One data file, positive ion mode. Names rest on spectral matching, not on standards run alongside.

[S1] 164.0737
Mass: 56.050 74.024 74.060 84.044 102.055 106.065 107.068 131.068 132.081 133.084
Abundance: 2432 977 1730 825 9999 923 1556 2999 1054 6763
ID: Fragments: 102.055 C4H8NO2+, 74.060 C3H8NO+, 56.050 C3H6N+. The ion is C6H14NO2S+. Class: Carboxylic acids and derivatives. Retention time: 59 s.

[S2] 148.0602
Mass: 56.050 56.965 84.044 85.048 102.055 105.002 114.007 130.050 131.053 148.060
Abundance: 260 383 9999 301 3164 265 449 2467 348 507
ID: Fragments: 130.050 C5H8NO3+, 102.055 C4H8NO2+, 84.044 C4H6NO+, 56.050 C3H6N+. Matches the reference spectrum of glutamic acid. Formula C5H9NO4, ion [M+H]+, structure NC(CCC(=O)O)C(=O)O. (Organic acids and derivatives > Carboxylic acids and derivatives). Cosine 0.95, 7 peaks. Retention time: 59 s.

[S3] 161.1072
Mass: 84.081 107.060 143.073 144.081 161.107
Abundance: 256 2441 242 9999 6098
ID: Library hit: Anatabine; C10H12N2; [M+H]+; C1=CCC(c2cccnc2)NC1. Belongs to Organic nitrogen compounds / Organonitrogen compounds. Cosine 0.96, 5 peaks. Retention time: 59 s.

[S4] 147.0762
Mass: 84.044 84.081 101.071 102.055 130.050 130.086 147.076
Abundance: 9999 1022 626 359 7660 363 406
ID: Assigned ions: 130.050 C5H8NO3+, 102.055 C4H8NO2+, 101.071 C4H9N2O+, 84.044 C4H6NO+. Neutral formula C5H10N2O3 ([M+H]+); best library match Glutamine, SMILES N=C(O)CCC(N)C(=O)O. Belongs to Organic acids and derivatives > Carboxylic acids and derivatives. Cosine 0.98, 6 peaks. Retention time: 61 s.

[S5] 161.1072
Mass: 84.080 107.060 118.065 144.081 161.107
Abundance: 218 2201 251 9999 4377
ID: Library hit: Anatabine; C10H12N2; [M+H]+; C1=CCC(c2cccnc2)NC1. Belongs to Organic nitrogen compounds > Organonitrogen compounds. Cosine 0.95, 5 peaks. Retention time: 62 s.

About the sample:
Organism: Nicotiana benthamiana
Acquired on: Q Exactive
Study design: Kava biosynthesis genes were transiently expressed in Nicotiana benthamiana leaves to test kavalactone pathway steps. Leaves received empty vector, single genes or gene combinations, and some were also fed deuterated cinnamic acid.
Genotype: empty vector control
Project: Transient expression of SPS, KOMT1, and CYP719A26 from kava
Keywords: PmCYP719A26, kava
Repository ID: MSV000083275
